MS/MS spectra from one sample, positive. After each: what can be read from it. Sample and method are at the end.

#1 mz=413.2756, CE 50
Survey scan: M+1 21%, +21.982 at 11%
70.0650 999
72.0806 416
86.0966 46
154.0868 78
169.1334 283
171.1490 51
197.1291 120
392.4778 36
C20H37N4O5+; most likely C20H36N4O5 as [M+H]+. No structure assigned. Likely class: Polypeptides. tR 97 s.
Candidates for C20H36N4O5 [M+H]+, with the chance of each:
CC(C)C(NC(=O)C(NC(=O)C(NC(=O)C1CCCN1)C(C)C)C(C)C)C(=O)O (in silico), p=20%
other, p=80%
Peak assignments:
70.0650 C4H8N+
72.0806 C4H10N+
86.0966 C5H12N+
154.0868 C8H12NO2+
169.1334 C9H17N2O+
171.1490 C9H19N2O+
197.1291 C10H17N2O2+

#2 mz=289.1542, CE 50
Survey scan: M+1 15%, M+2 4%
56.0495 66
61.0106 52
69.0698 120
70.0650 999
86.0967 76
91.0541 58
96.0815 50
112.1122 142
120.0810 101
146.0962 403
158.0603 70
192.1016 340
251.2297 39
C16H21N2O3+; most likely C16H20N2O3 as [M+H]+. No structure assigned. Likely class: Carboxylic acids and derivatives. tR 97 s.
Peak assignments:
56.0495 C3H6N+
69.0698 C5H9+
70.0650 C4H8N+
86.0967 C5H12N+
91.0541 C7H7+
96.0815 C6H10N+
112.1122 C7H14N+
120.0810 C8H10N+
146.0962 C10H12N+
158.0603 C10H8NO+
192.1016 C11H14NO2+ (loss of C5H7NO)

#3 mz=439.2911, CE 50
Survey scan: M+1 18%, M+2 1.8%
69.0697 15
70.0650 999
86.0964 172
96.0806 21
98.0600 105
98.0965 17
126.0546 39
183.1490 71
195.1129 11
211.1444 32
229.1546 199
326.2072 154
C22H39N4O5+; most likely C22H38N4O5 as [M+H]+. No structure assigned. Likely class: Polypeptides. tR 98 s.
Candidates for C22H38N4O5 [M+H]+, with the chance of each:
CC(C)CC(N)C(=O)N1CCCC1C(=O)N1CCCC1C(=O)NC(CC(C)C)C(=O)O, p=4%
CCC(C)C(NC(=O)C1CCCN1C(=O)C1CCCN1C(=O)C(N)CC(C)C)C(=O)O (in silico), p=4%
CCC(C)C(N)C(=O)N1CCCC1C(=O)N1CCCC1C(=O)NC(C(=O)O)C(C)CC (in silico), p=3%
CCC(C)C(N)C(=O)N1CCCC1C(=O)N1CCCC1C(=O)NC(CC(C)C)C(=O)O (in silico), p=3%
other, p=86%
Peak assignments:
70.0650 C4H8N+
86.0964 C5H12N+
98.0600 C5H8NO+
183.1490 C10H19N2O+
229.1546 C11H21N2O3+
326.2072 C16H28N3O4+

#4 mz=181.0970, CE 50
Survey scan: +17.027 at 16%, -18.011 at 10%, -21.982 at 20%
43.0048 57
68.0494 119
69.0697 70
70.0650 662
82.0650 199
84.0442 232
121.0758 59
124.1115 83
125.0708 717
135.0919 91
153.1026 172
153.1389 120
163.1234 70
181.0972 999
The ion is C9H13N2O2+. tR 98 s.
Candidates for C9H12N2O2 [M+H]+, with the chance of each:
CC=C1NC(=O)C2CCCN2C1=O, p=26%
C=C1C(=O)N2CCCC2C(=O)N1C, p=4%
other, p=70%
Peak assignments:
68.0494 C4H6N+
69.0697 C5H9+
70.0650 C4H8N+
82.0650 C5H8N+ (loss of C4H5NO2)
84.0442 C4H6NO+ (loss of C5H7NO)
121.0758 C7H9N2+ (loss of C2H4O2)
125.0708 C6H9N2O+ (loss of C3H4O)
135.0919 C8H11N2+ (loss of CH2O2)
153.1026 C8H13N2O+ (loss of CO)
181.0972 precursor

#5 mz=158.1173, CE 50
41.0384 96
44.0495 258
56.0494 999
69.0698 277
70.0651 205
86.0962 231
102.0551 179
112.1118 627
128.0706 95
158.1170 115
The ion is C8H16NO2+. Likely class: Carboxylic acids and derivatives. tR 98 s.
Peak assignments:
41.0384 C3H5+
44.0495 C2H6N+
56.0494 C3H6N+
69.0698 C5H9+ (loss of C3H7NO2)
70.0651 C4H8N+ (loss of C4H8O2)
86.0962 C5H12N+ (loss of C3H4O2)
102.0551 C4H8NO2+ (loss of C4H8)
112.1118 C7H14N+ (loss of CH2O2)
128.0706 C6H10NO2+ (loss of C2H6)
158.1170 precursor

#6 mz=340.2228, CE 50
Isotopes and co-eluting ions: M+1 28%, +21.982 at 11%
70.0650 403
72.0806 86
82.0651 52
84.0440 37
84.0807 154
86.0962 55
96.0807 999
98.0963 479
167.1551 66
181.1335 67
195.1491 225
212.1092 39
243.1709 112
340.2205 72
C17H30N3O4+; most likely C17H29N3O4 as [M+H]+. No structure assigned. tR 97 s.
Peak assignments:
70.0650 C4H8N+
72.0806 C4H10N+
82.0651 C5H8N+
84.0807 C5H10N+
86.0962 C5H12N+
96.0807 C6H10N+
98.0963 C6H12N+
181.1335 C10H17N2O+
195.1491 C11H19N2O+
243.1709 C12H23N2O3+ (loss of C5H7NO)
340.2205 precursor

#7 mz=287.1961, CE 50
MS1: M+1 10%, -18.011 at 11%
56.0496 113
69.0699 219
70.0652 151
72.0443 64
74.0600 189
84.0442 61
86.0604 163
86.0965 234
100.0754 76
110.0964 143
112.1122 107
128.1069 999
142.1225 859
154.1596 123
The ion is C14H27N2O4+. Likely class: Carboxylic acids and derivatives. tR 98 s.
Peak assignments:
56.0496 C3H6N+
69.0699 C5H9+
70.0652 C4H8N+
72.0443 C3H6NO+
74.0600 C3H8NO+
84.0442 C4H6NO+
86.0604 C4H8NO+
86.0965 C5H12N+
100.0754 C5H10NO+
110.0964 C7H12N+
112.1122 C7H14N+
128.1069 C7H14NO+
142.1225 C8H16NO+
154.1596 C10H20N+

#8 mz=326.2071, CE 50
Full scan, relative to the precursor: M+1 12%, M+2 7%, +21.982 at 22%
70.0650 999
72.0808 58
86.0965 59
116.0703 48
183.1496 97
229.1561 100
C16H28N3O4+; most likely C16H27N3O4 as [M+H]+. No structure assigned. tR 97 s.
Candidates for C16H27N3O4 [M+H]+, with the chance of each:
Pro-Ile-Pro, CCC(C)C(NC(=O)C1CCCN1)C(=O)N1CCCC1C(=O)O, p=16%
Ile-Pro-Pro, CCC(C)C(N)C(=O)N1CCCC1C(=O)N1CCCC1C(=O)O, p=8%
Pro-Leu-Pro, CC(C)CC(NC(=O)C1CCCN1)C(=O)N1CCCC1C(=O)O, p=7%
other, p=69%
Peak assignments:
70.0650 C4H8N+
72.0808 C4H10N+
86.0965 C5H12N+
116.0703 C5H10NO2+
183.1496 C10H19N2O+

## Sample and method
Source: Escherichia coli
MS platform: Thermo Orbitrap Exploris 240
This injection: dose: 4x MIC; time: 0 h; material: culture supernatant; strain: clinical isolate
Data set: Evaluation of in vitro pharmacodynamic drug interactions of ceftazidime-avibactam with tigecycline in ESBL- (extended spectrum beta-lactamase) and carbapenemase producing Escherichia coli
